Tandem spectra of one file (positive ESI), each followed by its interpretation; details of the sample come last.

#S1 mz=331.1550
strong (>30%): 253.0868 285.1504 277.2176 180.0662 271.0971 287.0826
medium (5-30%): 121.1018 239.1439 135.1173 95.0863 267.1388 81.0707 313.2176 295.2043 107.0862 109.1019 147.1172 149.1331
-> Likely formula C19H22O5 ([M+H]+, ion C19H23O5+). (p = 0.92). RT = 938 s.
Peaks: 81.0707 C6H9+ | 95.0863 C7H11+ | 107.0862 C8H11+ | 109.1019 C8H13+ | 121.1018 C9H13+ | 135.1173 C10H15+ (C9H8O5 lost) | 147.1172 C11H15+ (C8H8O5 lost) | 149.1331 C11H17+ (C8H6O5 lost) | 239.1439 C17H19O+ (C2H4O4 lost) | 253.0868 C16H13O3+ (C3H10O2 lost) | 267.1388 C18H19O2+ (CH2O2 + H2O lost) | 271.0971 C16H15O4+ (C3H8O lost) | 285.1504 C18H21O3+ (CH2O2 lost)

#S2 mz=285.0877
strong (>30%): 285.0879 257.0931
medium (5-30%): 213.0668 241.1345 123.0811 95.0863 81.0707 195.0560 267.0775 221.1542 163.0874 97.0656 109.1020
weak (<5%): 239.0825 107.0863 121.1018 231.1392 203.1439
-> Likely formula C15H12N2O4 ([M+H]+, ion C15H13N2O4+). Class: Harmala alkaloids. (p = 0.86). RT = 939 s.
Peaks: 195.0560 C12H7N2O+ (C3H6O3 lost) | 213.0668 C12H9N2O2+ (C3H4O2 lost) | 239.0825 C14H11N2O2+ (CH2O2 lost) | 257.0931 C14H13N2O3+ (CO lost) | 267.0775 C15H11N2O3+ (H2O lost) | 285.0879 C15H13N2O4+ (precursor)

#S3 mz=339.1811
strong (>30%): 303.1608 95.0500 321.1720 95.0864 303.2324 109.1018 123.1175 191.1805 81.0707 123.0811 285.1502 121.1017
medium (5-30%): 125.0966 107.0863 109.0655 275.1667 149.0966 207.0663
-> The ion is C18H27O6+. (p = 1.00). RT = 941 s.
Peaks: 81.0707 C6H9+ | 95.0500 C6H7O+ | 95.0864 C7H11+ | 107.0863 C8H11+ | 109.0655 C7H9O+ | 109.1018 C8H13+ | 121.1017 C9H13+ | 123.0811 C8H11O+ | 123.1175 C9H15+ | 125.0966 C8H13O+ | 149.0966 C10H13O+ (C8H14O5 lost) | 191.1805 C14H23+ (C4H4O6 lost) | 207.0663 C11H11O4+ (C7H16O2 lost) | 275.1667 C17H23O3+ (CH2O2 + H2O lost) | 285.1502 C18H21O3+ (3 H2O lost) | 303.1608 C18H23O4+ (2 H2O lost) | 321.1720 C18H25O5+ (H2O lost)

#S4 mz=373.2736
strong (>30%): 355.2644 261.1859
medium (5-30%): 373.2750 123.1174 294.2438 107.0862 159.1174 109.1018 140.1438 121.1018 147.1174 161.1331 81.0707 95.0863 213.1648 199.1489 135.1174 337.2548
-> Best ion formula, uncertain: C24H37O3+. Class: Steroids and steroid derivatives. (p = 0.68). RT = 948 s.
Peaks: 81.0707 C6H9+ | 95.0863 C7H11+ | 107.0862 C8H11+ | 109.1018 C8H13+ | 121.1018 C9H13+ | 123.1174 C9H15+ | 135.1174 C10H15+ | 147.1174 C11H15+ | 159.1174 C12H15+ | 161.1331 C12H17+ | 199.1489 C15H19+ (C9H18O3 lost) | 213.1648 C16H21+ (C8H16O3 lost) | 261.1859 C17H25O2+ (C7H12O lost) | 337.2548 C24H33O+ (2 H2O lost) | 355.2644 C24H35O2+ (H2O lost) | 373.2750 C24H37O3+ (precursor)

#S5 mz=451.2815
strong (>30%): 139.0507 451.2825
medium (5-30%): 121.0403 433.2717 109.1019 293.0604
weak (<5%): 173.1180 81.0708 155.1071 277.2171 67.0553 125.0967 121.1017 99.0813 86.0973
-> Best ion formula, uncertain: C24H39N2O6+. (p = 0.59). RT = 954 s.
Peaks: 81.0708 C6H9+ | 109.1019 C8H13+ | 121.0403 C6H5N2O+ | 139.0507 C6H7N2O2+ | 155.1071 C9H15O2+ | 173.1180 C9H17O3+ | 433.2717 C24H37N2O5+ (H2O lost) | 451.2825 C24H39N2O6+ (precursor)

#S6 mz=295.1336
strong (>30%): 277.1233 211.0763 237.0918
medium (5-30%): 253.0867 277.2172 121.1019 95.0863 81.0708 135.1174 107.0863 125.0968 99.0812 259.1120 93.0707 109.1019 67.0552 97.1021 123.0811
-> The ion is C19H19O3+. (p = 0.99). RT = 956 s.
Peaks: 67.0552 C5H7+ | 81.0708 C6H9+ | 93.0707 C7H9+ | 95.0863 C7H11+ | 97.1021 C7H13+ (C12H6O3 lost) | 99.0812 C6H11O+ (C13H8O2 lost) | 107.0863 C8H11+ (C11H8O3 lost) | 109.1019 C8H13+ (C11H6O3 lost) | 121.1019 C9H13+ (C10H6O3 lost) | 123.0811 C8H11O+ (C11H8O2 lost) | 125.0968 C8H13O+ (C11H6O2 lost) | 211.0763 C14H11O2+ (C5H8O lost) | 237.0918 C16H13O2+ (C3H6O lost) | 253.0867 C16H13O3+ (C3H6 lost) | 277.1233 C19H17O2+ (H2O lost)

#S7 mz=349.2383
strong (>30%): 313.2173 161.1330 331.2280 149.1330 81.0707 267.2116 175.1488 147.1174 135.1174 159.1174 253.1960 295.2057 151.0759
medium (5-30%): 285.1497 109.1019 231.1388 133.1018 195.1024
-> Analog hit: aphidicolin | CC1(CO)C(O)CCC2(C)C1CCC1CC3CC12CCC3(O)CO | [M+H-H2O]+ | delta +27.9949 | +CO. 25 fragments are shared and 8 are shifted. That gives C21H33O4+. Treat the relationship as a lead only. RT = 957 s.
Peaks: 81.0707 C6H9+ | 109.1019 C8H13+ | 133.1018 C10H13+ | 135.1174 C10H15+ | 147.1174 C11H15+ | 149.1330 C11H17+ | 159.1174 C12H15+ (C9H18O4 lost) | 161.1330 C12H17+ (C9H16O4 lost) | 175.1488 C13H19+ (C8H14O4 lost) | 231.1388 C15H19O2+ (C6H14O2 lost) | 267.2116 C20H27+ (CH6O4 lost) | 313.2173 C21H29O2+ (2 H2O lost) | 331.2280 C21H31O3+ (H2O lost)

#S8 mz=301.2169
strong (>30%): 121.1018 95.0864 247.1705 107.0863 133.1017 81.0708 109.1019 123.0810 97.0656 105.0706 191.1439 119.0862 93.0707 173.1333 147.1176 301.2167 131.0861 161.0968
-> The ion is C20H29O2+. (p = 1.00). RT = 957 s.
Peaks: 81.0708 C6H9+ | 93.0707 C7H9+ | 95.0864 C7H11+ | 97.0656 C6H9O+ | 105.0706 C8H9+ (C12H20O2 lost) | 107.0863 C8H11+ (C12H18O2 lost) | 109.1019 C8H13+ (C12H16O2 lost) | 119.0862 C9H11+ (C11H18O2 lost) | 121.1018 C9H13+ (C11H16O2 lost) | 123.0810 C8H11O+ (C12H18O lost) | 131.0861 C10H11+ (C10H18O2 lost) | 133.1017 C10H13+ (C10H16O2 lost) | 147.1176 C11H15+ (C9H14O2 lost) | 161.0968 C11H13O+ (C9H16O lost) | 173.1333 C13H17+ (C7H12O2 lost) | 191.1439 C13H19O+ (C7H10O lost) | 247.1705 C16H23O2+ (C4H6 lost) | 301.2167 C20H29O2+ (precursor)

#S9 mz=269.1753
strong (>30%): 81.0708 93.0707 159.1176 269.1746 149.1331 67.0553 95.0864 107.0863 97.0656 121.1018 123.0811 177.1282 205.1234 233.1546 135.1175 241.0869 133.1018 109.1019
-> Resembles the [M+H-H2O]+ spectrum of FA 18:2;O3 (m/z 311.2217); the precursor differs by -C3H6. (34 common, 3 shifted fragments) That gives C15H25O4+. Treat the relationship as a lead only. RT = 961 s.
Peaks: 67.0553 C5H7+ | 81.0708 C6H9+ (C9H16O4 lost) | 93.0707 C7H9+ (C8H16O4 lost) | 95.0864 C7H11+ (C8H14O4 lost) | 97.0656 C6H9O+ (C9H16O3 lost) | 107.0863 C8H11+ (C7H14O4 lost) | 109.1019 C8H13+ (C7H12O4 lost) | 121.1018 C9H13+ (C6H12O4 lost) | 123.0811 C8H11O+ (C7H14O3 lost) | 133.1018 C10H13+ (C5H12O4 lost) | 135.1175 C10H15+ (C5H10O4 lost) | 149.1331 C11H17+ (C4H8O4 lost) | 159.1176 C12H15+ (C3H10O4 lost) | 177.1282 C12H17O+ (C3H8O3 lost) | 233.1546 C15H21O2+ (2 H2O lost) | 269.1746 C15H25O4+ (precursor)

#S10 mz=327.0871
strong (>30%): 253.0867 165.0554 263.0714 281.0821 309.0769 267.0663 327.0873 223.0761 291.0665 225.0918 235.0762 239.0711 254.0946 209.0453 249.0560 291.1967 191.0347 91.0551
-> The ion is C18H15O6+. (p = 0.99). RT = 965 s.
Peaks: 91.0551 C7H7+ | 165.0554 C9H9O3+ (C9H6O3 lost) | 191.0347 C10H7O4+ (C8H8O2 lost) | 209.0453 C10H9O5+ (C8H6O lost) | 223.0761 C15H11O2+ (C3H4O4 lost) | 225.0918 C15H13O2+ (C3H2O4 lost) | 235.0762 C16H11O2+ (C2H4O4 lost) | 239.0711 C15H11O3+ (C3H4O3 lost) | 249.0560 C16H9O3+ (C2H6O3 lost) | 253.0867 C16H13O3+ (C2H2O3 lost) | 254.0946 C16H14O3+• | 263.0714 C17H11O3+ (CH2O2 + H2O lost) | 267.0663 C16H11O4+ (C2H4O2 lost) | 281.0821 C17H13O4+ (CH2O2 lost) | 291.0665 C18H11O4+ (2 H2O lost) | 309.0769 C18H13O5+ (H2O lost) | 327.0873 C18H15O6+ (precursor)

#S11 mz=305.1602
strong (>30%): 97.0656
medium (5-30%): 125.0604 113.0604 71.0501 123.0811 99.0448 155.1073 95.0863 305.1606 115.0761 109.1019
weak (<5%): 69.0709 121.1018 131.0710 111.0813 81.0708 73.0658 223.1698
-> Best ion formula, uncertain: C14H25O7+. (p = 0.63). RT = 967 s.
Peaks: 69.0709 C5H9+ | 71.0501 C4H7O+ | 73.0658 C4H9O+ | 81.0708 C6H9+ | 95.0863 C7H11+ | 97.0656 C6H9O+ | 99.0448 C5H7O2+ | 109.1019 C8H13+ (C6H12O7 lost) | 111.0813 C7H11O+ (C7H14O6 lost) | 113.0604 C6H9O2+ (C8H16O5 lost) | 115.0761 C6H11O2+ (C8H14O5 lost) | 121.1018 C9H13+ (C5H12O7 lost) | 123.0811 C8H11O+ (C6H14O6 lost) | 125.0604 C7H9O2+ (C7H16O5 lost) | 131.0710 C6H11O3+ (C8H14O4 lost) | 155.1073 C9H15O2+ (C5H10O5 lost) | 305.1606 C14H25O7+ (precursor)

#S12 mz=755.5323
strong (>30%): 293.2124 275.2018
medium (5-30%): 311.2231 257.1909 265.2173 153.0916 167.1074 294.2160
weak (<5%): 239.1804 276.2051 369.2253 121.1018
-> Unassigned. RT = 968 s

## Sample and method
Source given for the study: C57BL/6
MS platform: Q-Exactive
Study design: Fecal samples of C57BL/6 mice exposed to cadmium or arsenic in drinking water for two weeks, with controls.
Method: nanoLC Q-Exactive positive DDA
Title: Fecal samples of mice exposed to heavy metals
